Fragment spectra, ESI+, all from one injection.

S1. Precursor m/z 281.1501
peak_list = [(136.0753,1000,"C8H10NO+"),(119.0489,248,"C8H7O+"),(91.0550,183,"C7H7+"),(147.0460,74),(137.0778,64),(92.0589,45)]
Call: [M+H]+ of C14H20N2O4: Tyrosyl-Valine, CC(C)C(NC(=O)C(N)Cc1ccc(O)cc1)C(=O)O, or an isomer much like it. (p = 0.98). tR 38 s.
Chance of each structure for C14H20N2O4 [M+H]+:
Tyrosyl-Valine, CC(C)C(NC(=O)C(N)Cc1ccc(O)cc1)C(=O)O: 98%
something else: 2%

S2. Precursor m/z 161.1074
peak_list = [(144.0807,1000,"C10H10N+"),(143.0733,464,"C10H9N+•"),(117.0695,247,"C9H9+"),(115.0541,132,"C9H7+"),(145.0832,107),(155.0616,92),(91.0551,76,"C7H7+"),(116.0595,59),(127.0539,51),(128.0518,48),(118.0698,44)]
Call: Composition C10H13N2+; not identified further. Class: Indoles and derivatives. (p = 1.00). tR 73 s.

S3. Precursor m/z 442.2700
peak_list = [(206.1177,1000,"C12H16NO2+"),(442.2701,306,"C25H36N3O4+ precursor"),(205.1336,209,"C12H17N2O+"),(207.1213,139),(107.0491,133,"C7H7O+"),(277.1906,114,"C16H25N2O2+"),(276.2056,98),(220.1331,75,"C13H18NO2+"),(425.2437,74,"C25H33N2O4+"),(294.2185,62,"C16H28N3O2+"),(223.1433,44)]
Call: Likely formula C25H35N3O4 ([M+H]+, ion C25H36N3O4+). (p = 0.88). tR 184 s.
Chance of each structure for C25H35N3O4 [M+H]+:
NCCCCN(CCCNC(=O)CCc1ccc(O)cc1)C(=O)CCc1ccc(O)cc1 (in silico): 11%
O=C(CCc1ccc(O)cc1)NCCCCNCCCNC(=O)CCc1ccc(O)cc1 (in silico): 5%
something else: 84%

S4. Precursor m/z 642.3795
peak_list = [(325.1887,1000),(343.1996,777),(187.1076,750,"C8H15N2O3+"),(242.1507,737,"C11H20N3O3+"),(438.2704,535),(214.1548,352,"C10H20N3O2+"),(326.1857,279),(197.1279,244,"C10H17N2O2+"),(456.2839,211),(307.1750,185,"C14H27O7+"),(308.1620,183),(101.0699,177),(602.0199,173),(224.1369,145),(344.2038,139),(243.1562,134),(642.3806,125,"C29H52N7O9+ precursor"),(196.1450,122,"C10H18N3O+"),(315.2009,118,"C12H25N7O3+•"),(300.1890,106,"C9H26N5O6+"),(393.2504,100,"C20H33N4O4+"),(225.1246,95,"C11H17N2O3+"),(129.0667,90,"C5H9N2O2+"),(187.1430,90),(215.1377,88),(439.2590,84,"C26H35N2O4+"),(86.0967,81,"C5H12N+"),(169.1342,79,"C9H17N2O+"),(188.1100,78),(421.2414,73,"C16H33N6O7+"),(428.2788,68),(624.3671,67),(281.1649,66,"C18H21N2O+"),(384.2692,62),(420.2617,60,"C21H34N5O4+"),(264.1387,57,"C18H18NO+")]
Call: Likely formula C29H51N7O9 ([M+H]+, ion C29H52N7O9+). (p = 0.93). tR 197 s.

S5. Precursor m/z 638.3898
peak_list = [(215.1392,1000,"C10H19N2O3+"),(186.1236,315,"C8H16N3O2+"),(211.1466,270),(183.1498,232,"C10H19N2O+"),(214.1179,225,"C7H14N6O2+•"),(311.1707,177),(425.2726,128,"C16H37N6O7+"),(602.0232,118),(197.1273,92),(216.1426,89),(426.2707,70,"C20H36N5O5+"),(424.2609,61),(120.0815,53,"C8H10N+"),(350.0985,49,"C15H16N3O7+")]
Call: Likely formula C30H51N7O8 ([M+H]+, ion C30H52N7O8+). (p = 0.91). tR 209 s.

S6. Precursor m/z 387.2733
peak_list = [(205.1318,1000,"C10H18N2NaO+"),(178.1189,297),(206.1343,122)]
Call: Composition C20H36N4NaO2+; not identified further. (p = 0.98). tR 219 s.

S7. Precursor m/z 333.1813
peak_list = [(257.1650,1000,"C16H21N2O+"),(245.1288,974,"C14H17N2O2+"),(243.1482,597),(302.1623,595,"C17H22N2O3+•"),(301.1547,337,"C17H21N2O3+"),(227.1181,270,"C14H15N2O+"),(260.1511,223),(217.1354,211),(242.1393,200,"C12H20NO4+"),(244.1527,184),(246.1324,180),(287.1390,165,"C16H19N2O3+"),(258.1680,157),(241.1348,132,"C15H17N2O+"),(228.1261,129,"C14H16N2O+•"),(162.0921,123,"C10H12NO+"),(213.1026,120,"C13H13N2O+"),(286.1340,115),(333.1845,115,"C18H25N2O4+ precursor"),(240.1288,108),(212.1439,92,"C15H18N+"),(229.1303,91),(257.1292,73,"C15H17N2O2+"),(283.1465,68),(259.1421,67),(255.1478,66),(303.1638,65),(271.1066,62),(261.1557,60),(211.0864,52),(214.1091,50),(136.0733,49),(120.0833,47),(224.1070,46,"C15H14NO+"),(149.0579,44),(272.1144,42)]
Call: Likely formula C18H24N2O4 ([M+H]+, ion C18H25N2O4+). (p = 0.91). tR 251 s.

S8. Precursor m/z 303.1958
peak_list = [(303.1954,1000,"C19H27O3+ precursor"),(259.1700,613,"C17H23O2+"),(121.0651,564,"C8H9O+"),(241.1610,327),(147.0807,269,"C10H11O+"),(145.1014,261,"C11H13+"),(267.1750,233,"C19H23O+"),(189.1283,193,"C13H17O+"),(133.1015,182,"C10H13+"),(123.0806,177,"C8H11O+"),(285.1839,175),(163.1119,167,"C11H15O+"),(227.1430,148,"C16H19O+"),(147.1179,147,"C11H15+"),(161.0961,143,"C11H13O+"),(119.0853,137,"C9H11+"),(171.1167,137,"C13H15+"),(159.1167,135,"C12H15+"),(149.0967,127,"C10H13O+"),(131.0858,125,"C10H11+"),(201.1291,122),(183.1177,122,"C14H15+"),(105.0702,119,"C8H9+"),(243.1748,112,"C17H23O+"),(245.1539,111,"C16H21O2+"),(107.0854,110,"C8H11+"),(173.0966,110,"C12H13O+"),(97.0650,109,"C6H9O+"),(135.0800,102,"C9H11O+"),(157.1019,102,"C12H13+"),(159.0814,100,"C11H11O+"),(185.1322,99,"C14H17+"),(213.1279,93,"C15H17O+"),(223.1481,89,"C17H19+"),(197.1317,85),(242.1651,84)]
Call: Likely formula C19H26O3 ([M+H]+, ion C19H27O3+). Class: Steroids and steroid derivatives. (p = 0.95). tR 261 s.
Chance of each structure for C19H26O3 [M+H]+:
11-Ketotestosterone, CC12CCC(=O)C=C1CCC1C2C(=O)CC2(C)C(O)CCC12: 47%
CC12CC(=O)C3C4CCC(=O)CC4=CCC3(C)C1CCC2O: 12%
CC(O)C12CCC3C4CCC(=O)CC4=CCC3C1CCC2=O: 11%
CC1CC(=O)C2C(CCC3=CC(=O)CCC32C)C1CCC=O: 9%
CC12CC(=O)CC1C1CCC3=CC(=O)CCC3(C)C1C(O)C2: 8%
something else: 13%

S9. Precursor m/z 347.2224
peak_list = [(163.1121,1000,"C11H15O+"),(347.2225,261,"C21H31O4+ precursor"),(121.0648,208,"C8H9O+"),(267.1754,177,"C19H23O+"),(145.1014,176,"C11H13+"),(180.1016,157),(147.0792,151),(285.1851,151,"C19H25O2+"),(105.0709,123,"C8H9+"),(269.1928,100),(164.1148,87),(107.0862,81,"C8H11+"),(329.2059,81),(133.1019,80,"C10H13+"),(173.0961,78,"C12H13O+"),(131.0865,72,"C10H11+"),(171.1164,69,"C13H15+"),(161.0987,68),(148.0882,60),(121.1004,59,"C9H13+"),(225.1652,57),(238.0408,57),(155.0879,55),(220.0293,54),(268.1761,52),(257.1913,50,"C18H25O+"),(293.1934,50),(122.0688,50),(185.1324,49,"C14H17+"),(311.1988,49),(143.0850,48,"C11H11+"),(239.1424,48),(149.0963,46,"C10H13O+"),(97.0644,44,"C6H9O+"),(147.1153,44),(225.1275,43)]
Call: Likely formula C21H30O4 ([M+H]+, ion C21H31O4+). Class: Steroids and steroid derivatives. (p = 0.91). tR 271 s.
Chance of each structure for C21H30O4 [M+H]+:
CC(=O)C1(O)CCC2C3CC=C4CC(=O)CCC4(C)C3C(O)CC21C: 30%
UNII-5TTW07O3PA, CC12CCC(=O)C=C1CCC1C2C(=O)CC2(C)C(C(O)CO)CCC12: 13%
something else: 57%

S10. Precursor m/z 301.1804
peak_list = [(257.1543,1000,"C17H21O2+"),(121.0654,830,"C8H9O+"),(301.1785,544,"C19H25O3+ precursor"),(161.0968,340,"C11H13O+"),(145.1023,309,"C11H13+"),(135.0810,307,"C9H11O+"),(109.0648,281,"C7H9O+"),(265.1581,260),(163.1102,242),(242.1304,236,"C16H18O2+•"),(201.1281,232,"C14H17O+"),(283.1709,230),(175.1118,210,"C12H15O+"),(133.1028,208),(147.0816,207,"C10H11O+"),(187.1112,188,"C13H15O+"),(131.0866,182,"C10H11+"),(225.1284,181,"C16H17O+"),(183.1154,165),(258.1582,155),(159.1157,154),(123.0803,149,"C8H11O+"),(189.1270,147,"C13H17O+"),(243.1360,145),(143.0854,140,"C11H11+"),(119.0873,137),(107.0862,136,"C8H11+"),(155.0856,135,"C12H11+"),(197.1310,132),(255.1731,121),(105.0688,119),(149.0944,119),(239.1429,118,"C17H19O+"),(173.0972,113,"C12H13O+"),(93.0692,112,"C7H9+"),(157.1011,110,"C12H13+")]
Call: Likely formula C19H24O3 ([M+H]+, ion C19H25O3+). Class: Steroids and steroid derivatives. (p = 0.91). tR 276 s.
Chance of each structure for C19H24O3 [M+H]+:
adrenosterone, CC12CC(=O)C3C(CCC4=CC(=O)CCC43C)C1CCC2=O: 21%
CC12CC(=O)CC1C1CCC3=CC(=O)CCC3(C)C1C(=O)C2: 10%
CC12C=CC3(O)C(CCC4=CC(=O)CCC43C)C1CCC2=O: 6%
CC1C=C2CC(=O)CCC2C2C(=O)CC3(C)C(=O)CCC3C12: 5%
something else: 58%

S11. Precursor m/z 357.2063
peak_list = [(121.0648,1000,"C8H9O+"),(147.0806,682,"C10H11O+"),(135.0811,376,"C9H11O+"),(173.0967,318,"C12H13O+"),(225.1273,275,"C16H17O+"),(293.1908,252,"C21H25O+"),(177.1279,214,"C12H17O+"),(161.0964,204,"C11H13O+"),(109.1009,200,"C8H13+"),(311.2009,189,"C21H27O2+"),(253.1581,181,"C18H21O+"),(159.0802,180,"C11H11O+"),(265.1596,162,"C19H21O+"),(171.0801,156,"C12H11O+"),(133.1018,143,"C10H13+"),(203.1436,142,"C14H19O+"),(159.1174,140,"C12H15+"),(189.1281,138,"C13H17O+"),(267.1741,112,"C19H23O+"),(199.1120,95,"C14H15O+"),(185.1326,92,"C14H17+"),(133.0649,89,"C9H9O+"),(175.1125,87,"C12H15O+"),(119.0860,84,"C9H11+"),(107.0847,82,"C8H11+"),(105.0701,82,"C8H9+"),(135.1167,81,"C10H15+"),(223.1107,81),(147.1168,77,"C11H15+"),(95.0863,75,"C7H11+"),(157.1015,75,"C12H13+"),(241.1218,74,"C16H17O2+"),(122.0682,73),(148.0849,72),(151.1113,70,"C10H15O+"),(121.1018,69,"C9H13+")]
Call: Composition C22H29O4+; not identified further. (p = 1.00). tR 277 s.

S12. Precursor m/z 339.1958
peak_list = [(121.0646,1000,"C8H9O+"),(147.0799,625,"C10H11O+"),(173.0951,502),(109.1012,340,"C8H13+"),(135.0798,295,"C9H11O+"),(225.1275,267,"C16H17O+"),(177.1290,236),(253.1588,233,"C18H21O+"),(171.0787,227),(265.1586,208,"C19H21O+"),(159.0803,202,"C11H11O+"),(159.1177,157,"C12H15+"),(122.0670,147),(133.1010,144,"C10H13+"),(185.0952,140),(161.0944,129),(211.1139,118),(105.0706,108,"C8H9+"),(269.1940,102),(174.1003,98),(294.1935,95),(147.1178,92,"C11H15+"),(267.1744,92,"C19H23O+"),(224.1145,90),(189.1303,79),(148.0830,78),(149.1328,77,"C11H17+"),(339.1961,74,"C22H27O3+ precursor"),(337.1064,72),(171.1170,70,"C13H15+"),(145.1001,69),(107.0863,65,"C8H11+"),(129.0670,64),(213.1280,61,"C15H17O+"),(237.1282,60,"C17H17O+"),(209.0984,60)]
Call: Composition C22H27O3+; not identified further. Class: Steroids and steroid derivatives. (p = 0.98). tR 277 s.
Chance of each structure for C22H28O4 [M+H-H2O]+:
CC1CC2C3CCC4=CC(=O)C=CC4(C)C3C(O)CC2(C)C1C(=O)C=O: 15%
vamorolone, CC1CC2C3CCC4=CC(=O)C=CC4(C)C3=CCC2(C)C1(O)C(=O)CO: 7%
CC(C(=O)O)C1CCC2C3CCC4=CC(=O)C=CC4(C)C3C(=O)CC12C: 6%
CC(=O)C1(OC=O)CCC2C3CCC4=CC(=O)C=CC4(C)C3CCC21C: 4%
something else: 68%

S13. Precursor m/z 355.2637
peak_list = [(121.0649,1000,"C8H9O+"),(173.0964,542,"C12H13O+"),(147.0814,490,"C10H11O+"),(267.1744,321,"C19H23O+"),(133.1022,313,"C10H13+"),(171.0789,164),(145.1021,151,"C11H13+"),(161.1322,128,"C12H17+"),(161.0965,120,"C11H13O+"),(159.1155,115),(225.1257,92),(147.1179,86,"C11H15+"),(105.0703,84,"C8H9+"),(135.0811,79,"C9H11O+"),(159.0834,75),(121.1031,69),(107.0861,68,"C8H11+"),(133.0658,68,"C9H9O+"),(119.0853,65,"C9H11+"),(295.2063,64,"C21H27O+"),(135.1158,61),(265.1578,56),(158.0735,51),(175.1102,51),(189.1275,50,"C13H17O+"),(157.0995,49),(207.1417,48),(173.1325,45,"C13H17+"),(187.1123,44,"C13H15O+")]
Call: Composition C24H35O2+; not identified further. (p = 0.97). tR 285 s.
Chance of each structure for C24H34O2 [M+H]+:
COc1ccc2c(c1)CCC1C2CCC2(C)C1CC1(CCCCC1)C2O: 5%
CCCCCC1CC2C(CCC3(C)C(=O)CCC23)C2(C)C=CC(=O)C=C12: 4%
CCCCCC1CC(=O)C2(C)CCC3c4ccc(OC)cc4CCC3C12: 4%
something else: 87%

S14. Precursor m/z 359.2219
peak_list = [(121.0653,1000,"C8H9O+"),(147.0808,602,"C10H11O+"),(173.0958,531,"C12H13O+"),(133.1017,350,"C10H13+"),(267.1739,271,"C19H23O+"),(145.1013,177,"C11H13+"),(171.0812,174,"C12H11O+"),(107.0862,173,"C8H11+"),(159.0805,138,"C11H11O+"),(161.1324,136,"C12H17+"),(295.2058,135,"C21H27O+"),(109.0654,132,"C7H9O+"),(159.1176,132,"C12H15+"),(161.0961,130,"C11H13O+"),(313.2169,120,"C21H29O2+"),(147.1178,117,"C11H15+"),(135.0812,110,"C9H11O+"),(148.0846,96),(97.0653,90,"C6H9O+"),(187.1141,80),(171.1173,79,"C13H15+"),(119.0860,72,"C9H11+"),(122.0686,72),(175.1124,70,"C12H15O+"),(105.0707,69,"C8H9+"),(269.1905,68,"C19H25O+"),(207.1376,67,"C13H19O2+"),(121.0996,64),(91.0546,63,"C7H7+"),(135.1173,60,"C10H15+"),(174.0991,57),(93.0691,53,"C7H9+"),(157.1012,52,"C12H13+"),(297.2186,51),(185.0958,51,"C13H13O+"),(131.0850,50,"C10H11+")]
Call: Composition C22H31O4+; not identified further. Class: Steroids and steroid derivatives. (p = 1.00). tR 285 s.

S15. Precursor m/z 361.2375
peak_list = [(269.1902,1000,"C19H25O+"),(109.0646,748,"C7H9O+"),(173.1332,655,"C13H17+"),(343.2270,612,"C22H31O3+"),(97.0648,520,"C6H9O+"),(297.2209,517,"C21H29O+"),(299.2367,448,"C21H31O+"),(145.1012,356,"C11H13+"),(251.1802,325,"C19H23+"),(281.2272,314,"C21H29+"),(159.1170,299,"C12H15+"),(123.0798,271,"C8H11O+"),(171.1177,270,"C13H15+"),(185.1325,253,"C14H17+"),(147.1170,251,"C11H15+"),(325.2167,248,"C22H29O2+"),(187.1478,242,"C14H19+"),(361.2368,238,"C22H33O4+ precursor"),(161.1325,233,"C12H17+"),(270.1948,228),(133.1020,185,"C10H13+"),(211.1481,185,"C16H19+"),(119.0870,185),(143.0865,178,"C11H11+"),(157.1024,177,"C12H13+"),(147.0812,165,"C10H11O+"),(121.0651,148,"C8H9O+"),(317.2481,147,"C21H33O2+"),(279.2127,147),(199.1474,146),(201.1644,134,"C15H21+"),(175.1120,127,"C12H15O+"),(298.2252,123),(203.1443,122,"C14H19O+"),(174.1358,118),(135.1173,116,"C10H15+")]
Call: Composition C22H33O4+; not identified further. (p = 1.00). tR 295 s.

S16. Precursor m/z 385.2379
peak_list = [(121.0651,1000,"C8H9O+"),(147.0804,775,"C10H11O+"),(173.0959,763,"C12H13O+"),(135.0806,574,"C9H11O+"),(225.1277,394,"C16H17O+"),(161.0957,366,"C11H13O+"),(171.0796,321),(349.2161,320,"C24H29O2+"),(147.1169,298,"C11H15+"),(367.2263,297,"C24H31O3+"),(159.0801,281,"C11H11O+"),(331.2086,252),(133.1013,244,"C10H13+"),(199.1117,225,"C14H15O+"),(187.1482,225,"C14H19+"),(321.2195,225),(131.0863,223,"C10H11+"),(171.1183,213),(199.1490,209,"C15H19+"),(145.1000,203),(149.0961,190,"C10H13O+"),(213.1289,182),(119.0873,180),(197.0977,169),(185.1322,169,"C14H17+"),(185.0952,167),(189.1275,158,"C13H17O+"),(215.1423,152),(159.1154,147),(173.1329,145,"C13H17+"),(211.1123,135,"C15H15O+"),(339.2376,125),(161.1332,122,"C12H17+"),(227.1389,120),(105.0689,112),(226.1311,112)]
Call: Likely formula C24H32O4 ([M+H]+, ion C24H33O4+). Class: Steroids and steroid derivatives. (p = 0.79). tR 307 s.
Chance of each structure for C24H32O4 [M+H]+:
CC(C=CC(=O)O)C1CCC2C3CCC4=CC(=O)C=CC4(C)C3CC(O)C12C: 12%
CC12C=CC(=O)C=C1CCC1C2CCC2(C)C1C1CCC1C2(O)CCC(=O)O: 4%
something else: 84%

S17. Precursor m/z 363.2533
peak_list = [(281.2265,1000,"C21H29+"),(299.2368,852,"C21H31O+"),(297.2213,544,"C21H29O+"),(171.1171,344,"C13H15+"),(173.1327,341,"C13H17+"),(253.1955,323,"C19H25+"),(255.2112,314,"C19H27+"),(159.1171,301,"C12H15+"),(147.1171,281,"C11H15+"),(327.2326,272,"C22H31O2+"),(145.1014,260,"C11H13+"),(187.1484,250,"C14H19+"),(133.1015,220,"C10H13+"),(199.1483,209,"C15H19+"),(119.0855,199,"C9H11+"),(185.1331,199,"C14H17+"),(241.1947,194,"C18H25+"),(282.2299,194),(227.1796,193,"C17H23+"),(315.2321,189,"C21H31O2+"),(300.2408,182),(137.0962,179,"C9H13O+"),(161.1327,169,"C12H17+"),(279.2115,153,"C21H27+"),(239.1797,140),(257.2268,139,"C19H29+"),(213.1637,137,"C16H21+"),(135.1169,134,"C10H15+"),(109.1011,133,"C8H13+"),(203.1432,130,"C14H19O+"),(317.2465,124),(149.1327,123,"C11H17+"),(107.0856,116,"C8H11+"),(298.2248,112),(211.1487,111),(95.0855,106,"C7H11+")]
Call: Composition C22H35O4+; not identified further. Class: Steroids and steroid derivatives. (p = 0.99). tR 312 s.

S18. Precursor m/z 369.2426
peak_list = [(147.0807,1000,"C10H11O+"),(173.0978,748),(323.2371,693,"C23H31O+"),(121.0650,522,"C8H9O+"),(145.1021,351,"C11H13+"),(199.1477,344,"C15H19+"),(197.1323,240,"C15H17+"),(227.1427,227,"C16H19O+"),(159.0817,205),(187.1102,202),(351.2327,198,"C24H31O2+"),(213.1621,196),(163.1124,184,"C11H15O+"),(161.0970,172,"C11H13O+"),(171.1174,171,"C13H15+"),(133.1016,169,"C10H13+"),(157.1007,164,"C12H13+"),(324.2384,159),(369.2409,150,"C24H33O3+ precursor"),(159.1176,143,"C12H15+"),(131.0862,141,"C10H11+"),(185.1345,137),(209.1332,137,"C16H17+"),(135.1173,136,"C10H15+"),(211.1486,135,"C16H19+"),(305.2239,132),(122.0690,125),(175.1118,125,"C12H15O+"),(147.1167,119,"C11H15+"),(107.0865,116,"C8H11+"),(148.0840,115),(235.1672,113),(143.0855,111,"C11H11+"),(121.1014,109,"C9H13+"),(119.0846,107),(225.1630,106)]
Call: Composition C24H33O3+; not identified further. Class: Steroids and steroid derivatives. (p = 1.00). tR 317 s.
Chance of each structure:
3-Oxochola-1,4,6-trien-24-oic acid, CC(CCC(=O)O)C1CCC2C3C=CC4=CC(=O)C=CC4(C)C3CCC12C as [M+H]+: 17%
7alpha-Hydroxy-3-oxochola-1,4-dien-24-oic Acid, CC(CCC(=O)O)C1CCC2C3C(O)CC4=CC(=O)C=CC4(C)C3CCC12C as [M+H-H2O]+: 5%
something else: 78%

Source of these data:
Species: Acinonyx jubatus
Acquired on: maXis
Preparation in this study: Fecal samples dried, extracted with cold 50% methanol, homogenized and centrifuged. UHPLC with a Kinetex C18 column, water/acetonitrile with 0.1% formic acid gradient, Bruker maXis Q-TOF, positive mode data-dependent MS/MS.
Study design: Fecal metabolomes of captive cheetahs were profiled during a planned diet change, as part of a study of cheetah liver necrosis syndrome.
This injection: method: C18 UHPLC, maXis Q-TOF, positive mode; extract: 50% methanol; material: feces; treatment: diet transition phase 2
Project: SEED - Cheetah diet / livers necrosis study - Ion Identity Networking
